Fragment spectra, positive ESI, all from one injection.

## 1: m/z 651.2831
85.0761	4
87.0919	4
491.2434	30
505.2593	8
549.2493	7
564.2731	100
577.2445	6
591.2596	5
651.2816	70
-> No annotation. tR 11.3 min.

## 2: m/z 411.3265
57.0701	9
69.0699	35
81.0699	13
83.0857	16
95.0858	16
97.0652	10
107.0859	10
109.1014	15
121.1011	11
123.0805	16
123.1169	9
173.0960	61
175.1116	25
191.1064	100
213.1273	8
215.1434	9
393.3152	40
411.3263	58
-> Likely formula C28H42O2 ([M+H]+, ion C28H43O2+). Likely class: Steroids and steroid derivatives. tR 11.3 min.
Chance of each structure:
  CC(C)C(C)C=CC(C)C1CCC2C3=C(CCC21C)C1(C)CCC(O)CC1=CC3=O as [M+H]+: 44%
  Ergosterol peroxide, CC(C)C(C)C=CC(C)C1CCC2C1(C)CCC1C23C=CC2(CC(O)CCC12C)OO3 as [M+H-H2O]+: 4%
  none of these: 52%
Assigned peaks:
  411.3263 precursor
  393.3152 C28H41O+ loss of H2O
  215.1434 C15H19O+
  213.1273 C15H17O+
  191.1064 C12H15O2+
  175.1116 C12H15O+
  173.0960 C12H13O+
  123.1169 C9H15+
  121.1011 C9H13+
  109.1014 C8H13+
  107.0859 C8H11+
  97.0652 C6H9O+
  95.0858 C7H11+
  83.0857 C6H11+
  81.0699 C6H9+
  69.0699 C5H9+
  57.0701 C4H9+

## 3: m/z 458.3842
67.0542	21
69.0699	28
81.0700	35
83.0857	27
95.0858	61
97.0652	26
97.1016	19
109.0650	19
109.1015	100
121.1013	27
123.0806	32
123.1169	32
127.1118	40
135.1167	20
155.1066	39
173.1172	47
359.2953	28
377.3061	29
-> Composition C26H52NO5+; not identified further. tR 11.3 min.
Assigned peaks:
  377.3061 C24H41O3+ loss of C2H11NO2
  359.2953 C24H39O2+ loss of C2H13NO3
  173.1172 C9H17O3+
  155.1066 C9H15O2+
  135.1167 C10H15+
  127.1118 C8H15O+
  123.1169 C9H15+
  121.1013 C9H13+
  109.1015 C8H13+
  109.0650 C7H9O+
  97.1016 C7H13+
  97.0652 C6H9O+
  95.0858 C7H11+
  83.0857 C6H11+
  81.0700 C6H9+
  69.0699 C5H9+
  67.0542 C5H7+

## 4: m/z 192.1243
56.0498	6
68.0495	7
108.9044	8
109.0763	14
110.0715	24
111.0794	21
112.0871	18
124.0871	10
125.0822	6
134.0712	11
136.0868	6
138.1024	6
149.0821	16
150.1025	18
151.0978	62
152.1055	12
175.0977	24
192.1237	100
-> Composition C9H14N5+; not identified further. tR 11.3 min.
Assigned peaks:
  192.1237 precursor
  175.0977 C9H11N4+ loss of NH3
  152.1055 C7H12N4+•
  151.0978 C7H11N4+ loss of C2H3N
  150.1025 C8H12N3+ loss of CH2N2
  149.0821 C7H9N4+ loss of C2H5N
  138.1024 C7H12N3+ loss of C2H2N2
  136.0868 C7H10N3+ loss of C2H4N2
  134.0712 C7H8N3+ loss of C2H6N2
  125.0822 C5H9N4+ loss of C4H5N
  124.0871 C6H10N3+ loss of C3H4N2
  112.0871 C5H10N3+ loss of C4H4N2
  110.0715 C5H8N3+ loss of C4H6N2
  109.0763 C6H9N2+ loss of C3H5N3
  68.0495 C4H6N+
  56.0498 C3H6N+

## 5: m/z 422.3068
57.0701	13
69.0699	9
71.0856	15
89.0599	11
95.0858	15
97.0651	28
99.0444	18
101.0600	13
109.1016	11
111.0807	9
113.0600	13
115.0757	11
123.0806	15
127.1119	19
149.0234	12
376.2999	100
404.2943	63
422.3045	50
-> Ion formula probably C28H40NO2+. tR 11.3 min.
Assigned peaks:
  422.3045 precursor
  404.2943 C28H38NO+ loss of H2O
  376.2999 C27H38N+ loss of CH2O2
  127.1119 C8H15O+
  115.0757 C6H11O2+
  113.0600 C6H9O2+
  111.0807 C7H11O+
  109.1016 C8H13+
  101.0600 C5H9O2+
  99.0444 C5H7O2+
  97.0651 C6H9O+
  95.0858 C7H11+
  71.0856 C5H11+
  69.0699 C5H9+
  57.0701 C4H9+

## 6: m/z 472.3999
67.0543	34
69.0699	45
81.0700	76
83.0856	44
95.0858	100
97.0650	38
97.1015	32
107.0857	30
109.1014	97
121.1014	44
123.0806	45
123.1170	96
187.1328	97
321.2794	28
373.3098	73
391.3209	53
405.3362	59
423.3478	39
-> Composition C27H54NO5+; not identified further. tR 11.3 min.
Assigned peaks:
  423.3478 C26H47O4+ loss of CH7NO
  405.3362 C26H45O3+ loss of CH9NO2
  391.3209 C25H43O3+ loss of C2H11NO2
  373.3098 C25H41O2+ loss of C2H13NO3
  187.1328 C10H19O3+
  123.1170 C9H15+
  121.1014 C9H13+
  109.1014 C8H13+
  107.0857 C8H11+
  97.1015 C7H13+
  97.0650 C6H9O+
  95.0858 C7H11+
  83.0856 C6H11+
  81.0700 C6H9+
  69.0699 C5H9+
  67.0543 C5H7+

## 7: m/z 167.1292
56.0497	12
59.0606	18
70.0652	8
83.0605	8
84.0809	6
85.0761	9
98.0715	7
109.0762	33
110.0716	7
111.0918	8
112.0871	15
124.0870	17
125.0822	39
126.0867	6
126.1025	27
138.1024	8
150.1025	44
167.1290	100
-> Composition C8H15N4+; not identified further. tR 11.3 min.
Assigned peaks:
  167.1290 precursor
  150.1025 C8H12N3+ loss of NH3
  138.1024 C7H12N3+ loss of CH3N
  126.1025 C6H12N3+ loss of C2H3N
  125.0822 C5H9N4+ loss of C3H6
  124.0870 C6H10N3+ loss of C2H5N
  112.0871 C5H10N3+ loss of C3H5N
  111.0918 C6H11N2+ loss of C2H4N2
  110.0716 C5H8N3+ loss of C3H7N
  109.0762 C6H9N2+ loss of C2H6N2
  98.0715 C4H8N3+ loss of C4H7N
  85.0761 C4H9N2+ loss of C4H6N2
  84.0809 C5H10N+ loss of C3H5N3
  83.0605 C4H7N2+ loss of C4H8N2
  70.0652 C4H8N+ loss of C4H7N3
  59.0606 C2H7N2+
  56.0497 C3H6N+

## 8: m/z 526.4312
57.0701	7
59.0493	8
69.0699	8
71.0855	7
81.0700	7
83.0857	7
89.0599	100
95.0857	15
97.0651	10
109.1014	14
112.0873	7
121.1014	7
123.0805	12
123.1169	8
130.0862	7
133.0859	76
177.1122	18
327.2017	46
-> Likely formula C27H56O8 ([M+NH4]+, ion C27H60NO8+). tR 11.4 min.
Chance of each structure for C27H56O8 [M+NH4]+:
  CCCCCCCCCCCCCOCCOCCOCCOCCOCCOCCOCCO: 19%
  CCCCCCCCCCCC(C)OCCOCCOCCOCCOCCOCCOCCO (in silico): 10%
  none of these: 71%
Assigned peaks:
  327.2017 C14H31O8+
  123.1169 C9H15+
  121.1014 C9H13+
  109.1014 C8H13+
  97.0651 C6H9O+
  95.0857 C7H11+
  83.0857 C6H11+
  81.0700 C6H9+
  71.0855 C5H11+
  69.0699 C5H9+
  59.0493 C3H7O+
  57.0701 C4H9+

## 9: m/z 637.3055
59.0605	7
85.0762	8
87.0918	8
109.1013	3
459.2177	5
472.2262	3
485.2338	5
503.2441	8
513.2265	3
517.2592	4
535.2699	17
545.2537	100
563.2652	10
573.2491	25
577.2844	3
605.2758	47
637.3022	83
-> Likely formula C37H40N4O6 ([M+H]+, ion C37H41N4O6+). Likely class: Tetrapyrroles and derivatives. tR 11.4 min.
Chance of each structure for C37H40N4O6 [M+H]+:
  C=Cc1c(C)c2cc3nc(c(CC(=O)OC)c4nc(cc5[nH]c(cc1[nH]2)c(C)c5CC)C(C)=C4C(=O)OC)C(=CCC(=O)OC)C3C: 26%
  C=Cc1c(C)c2cc3nc(c(CCC(=O)OC)c4nc(cc5[nH]c(cc1[nH]2)c(C)c5CC)C(C)=C4C(=O)OC)C(CCC(=O)O)=C3C: 3%
  none of these: 71%
Assigned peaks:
  637.3022 precursor
  605.2758 C36H37N4O5+ loss of CH4O
  573.2491 C35H33N4O4+ loss of C2H8O2
  563.2652 C34H35N4O4+ loss of C3H6O2
  545.2537 C34H33N4O3+ loss of C3H8O3
  535.2699 C33H35N4O3+
  87.0918 C4H11N2+
  85.0762 C4H9N2+
  59.0605 C2H7N2+

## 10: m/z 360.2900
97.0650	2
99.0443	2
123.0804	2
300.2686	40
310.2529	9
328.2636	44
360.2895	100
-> Composition C23H38NO2+; not identified further. tR 11.4 min.
Assigned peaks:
  360.2895 precursor
  328.2636 C22H34NO+ loss of CH4O
  310.2529 C22H32N+ loss of CH6O2
  300.2686 C21H34N+ loss of C2H4O2

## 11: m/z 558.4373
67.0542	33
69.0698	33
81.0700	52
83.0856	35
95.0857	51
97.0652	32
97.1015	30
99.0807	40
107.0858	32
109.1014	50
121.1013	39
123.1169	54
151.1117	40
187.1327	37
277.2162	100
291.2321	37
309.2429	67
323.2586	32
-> Likely formula C31H56O7 ([M+NH4]+, ion C31H60NO7+). tR 11.4 min.
Assigned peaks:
  323.2586 C20H35O3+
  309.2429 C19H33O3+
  291.2321 C19H31O2+
  277.2162 C18H29O2+
  187.1327 C10H19O3+
  151.1117 C10H15O+
  123.1169 C9H15+
  121.1013 C9H13+
  109.1014 C8H13+
  107.0858 C8H11+
  99.0807 C6H11O+
  97.1015 C7H13+
  97.0652 C6H9O+
  95.0857 C7H11+
  83.0856 C6H11+
  81.0700 C6H9+
  69.0698 C5H9+
  67.0542 C5H7+

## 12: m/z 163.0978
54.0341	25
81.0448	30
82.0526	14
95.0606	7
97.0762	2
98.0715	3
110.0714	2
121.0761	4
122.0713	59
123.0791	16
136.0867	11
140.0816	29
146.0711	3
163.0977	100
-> Composition C8H11N4+; not identified further. tR 11.4 min.
Assigned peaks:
  163.0977 precursor
  146.0711 C8H8N3+ loss of NH3
  136.0867 C7H10N3+ loss of HCN
  122.0713 C6H8N3+ loss of C2H3N
  121.0761 C7H9N2+ loss of CH2N2
  98.0715 C4H8N3+ loss of C4H3N
  95.0606 C5H7N2+ loss of C3H4N2
  81.0448 C4H5N2+ loss of C4H6N2
  54.0341 C3H4N+

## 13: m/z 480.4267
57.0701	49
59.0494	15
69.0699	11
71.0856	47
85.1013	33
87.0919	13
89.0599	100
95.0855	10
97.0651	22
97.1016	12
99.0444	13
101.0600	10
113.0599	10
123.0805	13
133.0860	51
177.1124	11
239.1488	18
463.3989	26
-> Likely formula C26H54O6 ([M+NH4]+, ion C26H58NO6+). tR 11.5 min.
Chance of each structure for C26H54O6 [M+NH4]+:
  2-[2-[2-[2-(2-hexadecoxyethoxy)ethoxy]ethoxy]ethoxy]ethanol, CCCCCCCCCCCCCCCCOCCOCCOCCOCCOCCO: 43%
  none of these: 57%
Assigned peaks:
  463.3989 C26H55O6+ loss of NH3
  239.1488 C10H23O6+
  113.0599 C6H9O2+
  101.0600 C5H9O2+
  99.0444 C5H7O2+
  97.1016 C7H13+
  97.0651 C6H9O+
  95.0855 C7H11+
  85.1013 C6H13+
  71.0856 C5H11+
  69.0699 C5H9+
  59.0494 C3H7O+
  57.0701 C4H9+

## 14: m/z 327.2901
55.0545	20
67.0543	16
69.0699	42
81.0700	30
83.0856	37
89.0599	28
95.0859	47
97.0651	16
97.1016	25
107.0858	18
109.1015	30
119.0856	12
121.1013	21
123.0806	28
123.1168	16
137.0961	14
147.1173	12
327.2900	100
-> Composition C20H39O3+; not identified further. tR 11.5 min.
Assigned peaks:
  327.2900 precursor
  147.1173 C11H15+
  137.0961 C9H13O+
  123.1168 C9H15+
  121.1013 C9H13+
  119.0856 C9H11+
  109.1015 C8H13+
  107.0858 C8H11+
  97.1016 C7H13+
  97.0651 C6H9O+
  95.0859 C7H11+
  83.0856 C6H11+
  81.0700 C6H9+
  69.0699 C5H9+
  67.0543 C5H7+
  55.0545 C4H7+

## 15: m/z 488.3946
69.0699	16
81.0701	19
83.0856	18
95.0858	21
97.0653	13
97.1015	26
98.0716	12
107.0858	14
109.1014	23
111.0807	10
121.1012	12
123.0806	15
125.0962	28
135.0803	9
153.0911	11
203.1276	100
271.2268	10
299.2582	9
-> Likely formula C27H50O6 ([M+NH4]+, ion C27H54NO6+). tR 11.5 min.
Assigned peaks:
  299.2582 C18H35O3+
  271.2268 C16H31O3+
  203.1276 C10H19O4+
  153.0911 C9H13O2+
  135.0803 C9H11O+
  125.0962 C8H13O+
  121.1012 C9H13+
  111.0807 C7H11O+
  109.1014 C8H13+
  107.0858 C8H11+
  97.1015 C7H13+
  97.0653 C6H9O+
  95.0858 C7H11+
  83.0856 C6H11+
  81.0701 C6H9+
  69.0699 C5H9+

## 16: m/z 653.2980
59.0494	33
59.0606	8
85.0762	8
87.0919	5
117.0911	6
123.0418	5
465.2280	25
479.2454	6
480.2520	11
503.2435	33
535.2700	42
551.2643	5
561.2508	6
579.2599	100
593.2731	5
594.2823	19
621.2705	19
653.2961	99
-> Likely formula C37H40N4O7 ([M+H]+, ion C37H41N4O7+). Likely class: Tetrapyrroles and derivatives. tR 11.5 min.
Chance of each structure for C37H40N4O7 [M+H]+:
  C=Cc1c(C)c2cc3nc(c4c5nc(cc6[nH]c(cc1[nH]2)c(C)c6CC)C(C)=C5C(=O)OC4(OC)C(=O)OC)C(CCC(=O)OC)C3C: 30%
  C=Cc1c2[nH]c(c1C)C=C1N=C(C(=C(O)C(=O)OC)C3=NC(=CC4=NC(=C2)C(C)=C4CC)C(C)=C3C(=O)OC)C(CCC(=O)OC)C1C: 24%
  CCC1=C(C=O)c2cc3[nH]c(cc4nc(c5c6[nH]c(cc1n2)c(C)c6C(=O)C5(OC)C(=O)OC)C(CCC(=O)OC)C4C)c(C)c3CC (in silico): 3%
  none of these: 43%
Assigned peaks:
  653.2961 precursor
  621.2705 C36H37N4O6+ loss of CH4O
  594.2823 C35H38N4O5+•
  579.2599 C34H35N4O5+ loss of C3H6O2
  561.2508 C34H33N4O4+ loss of C3H8O3
  551.2643 C33H35N4O4+
  479.2454 C30H31N4O2+
  117.0911 C6H13O2+
  87.0919 C4H11N2+
  85.0762 C4H9N2+
  59.0606 C2H7N2+
  59.0494 C3H7O+

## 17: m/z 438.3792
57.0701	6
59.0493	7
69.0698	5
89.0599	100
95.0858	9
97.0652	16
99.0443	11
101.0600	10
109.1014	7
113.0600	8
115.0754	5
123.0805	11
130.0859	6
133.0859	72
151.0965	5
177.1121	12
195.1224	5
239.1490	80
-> Likely formula C23H48O6 ([M+NH4]+, ion C23H52NO6+). Likely class: Organooxygen compounds. tR 11.6 min.
Chance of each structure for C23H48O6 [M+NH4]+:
  2-[2-[2-[2-(2-tridecoxyethoxy)ethoxy]ethoxy]ethoxy]ethanol, CCCCCCCCCCCCCOCCOCCOCCOCCOCCO: 22%
  CCCCCCCCCCCC(C)OCCOCCOCCOCCOCCO (in silico): 5%
  none of these: 73%
Assigned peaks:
  239.1490 C10H23O6+
  195.1224 C8H19O5+
  151.0965 C6H15O4+
  115.0754 C6H11O2+
  113.0600 C6H9O2+
  109.1014 C8H13+
  101.0600 C5H9O2+
  99.0443 C5H7O2+
  97.0652 C6H9O+
  95.0858 C7H11+
  69.0698 C5H9+
  59.0493 C3H7O+
  57.0701 C4H9+

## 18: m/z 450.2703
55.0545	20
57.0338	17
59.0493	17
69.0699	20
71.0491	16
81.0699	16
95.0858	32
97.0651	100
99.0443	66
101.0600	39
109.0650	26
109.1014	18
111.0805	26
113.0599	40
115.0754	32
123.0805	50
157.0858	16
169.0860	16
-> Likely formula C21H36O9 ([M+NH4]+, ion C21H40NO9+). tR 11.6 min.
Assigned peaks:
  169.0860 C9H13O3+
  157.0858 C8H13O3+
  115.0754 C6H11O2+
  113.0599 C6H9O2+
  111.0805 C7H11O+
  109.1014 C8H13+
  109.0650 C7H9O+
  101.0600 C5H9O2+
  99.0443 C5H7O2+
  97.0651 C6H9O+
  95.0858 C7H11+
  81.0699 C6H9+
  71.0491 C4H7O+
  69.0699 C5H9+
  59.0493 C3H7O+
  57.0338 C3H5O+
  55.0545 C4H7+

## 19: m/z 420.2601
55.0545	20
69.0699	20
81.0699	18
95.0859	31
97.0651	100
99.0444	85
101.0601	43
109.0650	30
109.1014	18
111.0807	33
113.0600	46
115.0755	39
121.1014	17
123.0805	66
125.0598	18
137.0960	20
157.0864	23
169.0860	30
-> Likely formula C20H34O8 ([M+NH4]+, ion C20H38NO8+). tR 11.7 min.
Assigned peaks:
  169.0860 C9H13O3+
  157.0864 C8H13O3+
  137.0960 C9H13O+
  125.0598 C7H9O2+
  121.1014 C9H13+
  115.0755 C6H11O2+
  113.0600 C6H9O2+
  111.0807 C7H11O+
  109.1014 C8H13+
  109.0650 C7H9O+
  101.0601 C5H9O2+
  99.0444 C5H7O2+
  97.0651 C6H9O+
  95.0859 C7H11+
  81.0699 C6H9+
  69.0699 C5H9+
  55.0545 C4H7+

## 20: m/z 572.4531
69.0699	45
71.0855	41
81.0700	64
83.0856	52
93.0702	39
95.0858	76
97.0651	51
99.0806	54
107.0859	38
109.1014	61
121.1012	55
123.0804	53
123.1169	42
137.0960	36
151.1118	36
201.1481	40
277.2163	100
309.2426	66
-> Likely formula C32H58O7 ([M+NH4]+, ion C32H62NO7+). tR 11.7 min.
Assigned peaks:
  309.2426 C19H33O3+
  277.2163 C18H29O2+
  201.1481 C11H21O3+
  151.1118 C10H15O+
  137.0960 C9H13O+
  123.1169 C9H15+
  121.1012 C9H13+
  109.1014 C8H13+
  107.0859 C8H11+
  99.0806 C6H11O+
  97.0651 C6H9O+
  95.0858 C7H11+
  93.0702 C7H9+
  83.0856 C6H11+
  81.0700 C6H9+
  71.0855 C5H11+
  69.0699 C5H9+

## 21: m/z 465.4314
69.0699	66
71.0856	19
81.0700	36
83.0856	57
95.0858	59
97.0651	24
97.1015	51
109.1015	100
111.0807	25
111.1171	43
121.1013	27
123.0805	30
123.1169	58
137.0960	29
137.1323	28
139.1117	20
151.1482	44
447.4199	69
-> Composition C30H57O3+; not identified further. Likely class: Fatty Acyls. tR 11.7 min.
Assigned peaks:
  447.4199 C30H55O2+ loss of H2O
  151.1482 C11H19+
  139.1117 C9H15O+
  137.1323 C10H17+
  137.0960 C9H13O+
  123.1169 C9H15+
  121.1013 C9H13+
  111.1171 C8H15+
  111.0807 C7H11O+
  109.1015 C8H13+
  97.1015 C7H13+
  97.0651 C6H9O+
  95.0858 C7H11+
  83.0856 C6H11+
  81.0700 C6H9+
  71.0856 C5H11+
  69.0699 C5H9+

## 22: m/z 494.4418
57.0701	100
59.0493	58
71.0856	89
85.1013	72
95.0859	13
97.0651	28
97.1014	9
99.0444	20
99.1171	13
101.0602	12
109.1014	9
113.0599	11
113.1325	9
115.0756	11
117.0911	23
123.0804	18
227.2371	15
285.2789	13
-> Likely formula C27H56O6 ([M+NH4]+, ion C27H60NO6+). Likely class: Organooxygen compounds. tR 11.7 min.
Chance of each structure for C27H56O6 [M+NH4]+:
  CCCCCCCCCCCCOCC(C)OCC(C)OCC(C)OCC(C)OCC(C)O (in silico): 19%
  CCCCCCCCCCCCOC(C)COC(C)COC(C)COC(C)COC(C)CO: 12%
  none of these: 69%
Assigned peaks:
  227.2371 C15H31O+
  117.0911 C6H13O2+
  115.0756 C6H11O2+
  113.1325 C8H17+
  113.0599 C6H9O2+
  109.1014 C8H13+
  101.0602 C5H9O2+
  99.1171 C7H15+
  99.0444 C5H7O2+
  97.1014 C7H13+
  97.0651 C6H9O+
  95.0859 C7H11+
  85.1013 C6H13+
  71.0856 C5H11+
  59.0493 C3H7O+
  57.0701 C4H9+

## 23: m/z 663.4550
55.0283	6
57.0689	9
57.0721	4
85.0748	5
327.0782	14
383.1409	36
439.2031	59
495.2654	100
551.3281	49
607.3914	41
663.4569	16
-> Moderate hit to Tris(2,4-di-tert-butylphenyl)phosphate, c1(C(C)(C)C)ccc(OP(=O)(Oc2ccc(C(C)(C)C)cc2C(C)(C)C)Oc2ccc(C(C)(C)C)cc2C(C)(C)C)c(C(C)(C)C)c1; C42H63O4P as [M+H]+. The formula is firmer than the structure. Belongs to Organic acids and derivatives > Organic phosphoric acids and derivatives. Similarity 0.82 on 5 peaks. tR 11.8 min.
Assigned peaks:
  663.4569 precursor
  607.3914 C38H56O4P+ loss of C4H8
  551.3281 C34H48O4P+
  495.2654 C30H40O4P+
  439.2031 C26H32O4P+
  383.1409 C22H24O4P+

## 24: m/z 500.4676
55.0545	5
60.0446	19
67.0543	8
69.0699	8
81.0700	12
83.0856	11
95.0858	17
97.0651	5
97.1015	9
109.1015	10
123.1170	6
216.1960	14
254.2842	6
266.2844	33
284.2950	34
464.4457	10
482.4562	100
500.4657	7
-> Composition C30H62NO4+; not identified further. Likely class: Sphingolipids. tR 11.8 min.
Assigned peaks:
  500.4657 precursor
  482.4562 C30H60NO3+ loss of H2O
  464.4457 C30H58NO2+ loss of 2 H2O
  284.2950 C18H38NO+
  266.2844 C18H36N+
  254.2842 C17H36N+
  216.1960 C12H26NO2+
  123.1170 C9H15+
  109.1015 C8H13+
  97.1015 C7H13+
  97.0651 C6H9O+
  95.0858 C7H11+
  83.0856 C6H11+
  81.0700 C6H9+
  69.0699 C5H9+
  67.0543 C5H7+
  60.0446 C2H6NO+
  55.0545 C4H7+

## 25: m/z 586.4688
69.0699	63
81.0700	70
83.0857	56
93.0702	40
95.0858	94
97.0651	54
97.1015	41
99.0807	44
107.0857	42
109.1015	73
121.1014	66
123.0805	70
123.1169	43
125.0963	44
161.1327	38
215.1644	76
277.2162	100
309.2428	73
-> Likely formula C33H60O7 ([M+NH4]+, ion C33H64NO7+). tR 11.8 min.
Assigned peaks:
  309.2428 C19H33O3+
  277.2162 C18H29O2+
  215.1644 C12H23O3+
  161.1327 C12H17+
  125.0963 C8H13O+
  123.1169 C9H15+
  121.1014 C9H13+
  109.1015 C8H13+
  107.0857 C8H11+
  99.0807 C6H11O+
  97.1015 C7H13+
  97.0651 C6H9O+
  95.0858 C7H11+
  93.0702 C7H9+
  83.0857 C6H11+
  81.0700 C6H9+
  69.0699 C5H9+

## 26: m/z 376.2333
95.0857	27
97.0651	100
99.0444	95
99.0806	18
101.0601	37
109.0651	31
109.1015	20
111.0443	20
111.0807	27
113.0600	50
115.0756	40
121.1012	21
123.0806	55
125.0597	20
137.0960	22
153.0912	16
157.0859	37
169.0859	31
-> Likely formula C18H30O7 ([M+NH4]+, ion C18H34NO7+). tR 11.8 min.
Assigned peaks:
  169.0859 C9H13O3+
  157.0859 C8H13O3+
  153.0912 C9H13O2+
  137.0960 C9H13O+
  125.0597 C7H9O2+
  121.1012 C9H13+
  115.0756 C6H11O2+
  113.0600 C6H9O2+
  111.0807 C7H11O+
  111.0443 C6H7O2+
  109.1015 C8H13+
  109.0651 C7H9O+
  101.0601 C5H9O2+
  99.0806 C6H11O+
  99.0444 C5H7O2+
  97.0651 C6H9O+
  95.0857 C7H11+

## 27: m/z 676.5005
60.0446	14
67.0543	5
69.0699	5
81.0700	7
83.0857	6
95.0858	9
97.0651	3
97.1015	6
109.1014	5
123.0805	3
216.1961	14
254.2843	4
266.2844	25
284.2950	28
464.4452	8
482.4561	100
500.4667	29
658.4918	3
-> Likely formula C36H69NO10 ([M+H]+, ion C36H70NO10+). tR 11.9 min.
Chance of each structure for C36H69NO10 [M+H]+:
  CCCCCCCCCCCCCCCC(O)C(COC1OC(C(=O)O)C(O)C(O)C1O)NC(=O)C(O)CCCCCCCCCC (in silico): 19%
  none of these: 81%
Assigned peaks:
  500.4667 C30H62NO4+
  482.4561 C30H60NO3+
  464.4452 C30H58NO2+
  284.2950 C18H38NO+
  266.2844 C18H36N+
  254.2843 C17H36N+
  216.1961 C12H26NO2+
  109.1014 C8H13+
  97.1015 C7H13+
  95.0858 C7H11+
  83.0857 C6H11+
  81.0700 C6H9+
  69.0699 C5H9+
  67.0543 C5H7+
  60.0446 C2H6NO+

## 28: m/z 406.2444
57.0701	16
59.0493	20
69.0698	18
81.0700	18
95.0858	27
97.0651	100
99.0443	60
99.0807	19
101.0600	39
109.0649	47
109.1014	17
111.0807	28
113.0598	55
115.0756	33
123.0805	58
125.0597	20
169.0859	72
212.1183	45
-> Likely formula C19H32O8 ([M+NH4]+, ion C19H36NO8+). tR 11.9 min.
Assigned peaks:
  169.0859 C9H13O3+
  125.0597 C7H9O2+
  115.0756 C6H11O2+
  113.0598 C6H9O2+
  111.0807 C7H11O+
  109.1014 C8H13+
  109.0649 C7H9O+
  101.0600 C5H9O2+
  99.0807 C6H11O+
  99.0443 C5H7O2+
  97.0651 C6H9O+
  95.0858 C7H11+
  81.0700 C6H9+
  69.0698 C5H9+
  59.0493 C3H7O+
  57.0701 C4H9+

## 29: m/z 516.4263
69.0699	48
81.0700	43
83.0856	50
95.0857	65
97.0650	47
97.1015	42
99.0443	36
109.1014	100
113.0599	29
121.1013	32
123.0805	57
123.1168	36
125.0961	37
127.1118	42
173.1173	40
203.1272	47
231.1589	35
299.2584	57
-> Likely formula C29H54O6 ([M+NH4]+, ion C29H58NO6+). tR 11.9 min.
Assigned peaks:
  299.2584 C18H35O3+
  231.1589 C12H23O4+
  203.1272 C10H19O4+
  173.1173 C9H17O3+
  127.1118 C8H15O+
  125.0961 C8H13O+
  123.1168 C9H15+
  121.1013 C9H13+
  113.0599 C6H9O2+
  109.1014 C8H13+
  99.0443 C5H7O2+
  97.1015 C7H13+
  97.0650 C6H9O+
  95.0857 C7H11+
  83.0856 C6H11+
  81.0700 C6H9+
  69.0699 C5H9+

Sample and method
Listed for the study as a whole: environmental samples, Synechococcus
Acquired on: Q Exactive
This injection: method: positive mode, Q Exactive, MS2 DDA; material: marine DOM extract with 45 ug/mL algae extract added
Study: DOM LCMS Interlab Ring Trial - Lab 2
Keywords: Interlab DOM LCMS ring trial
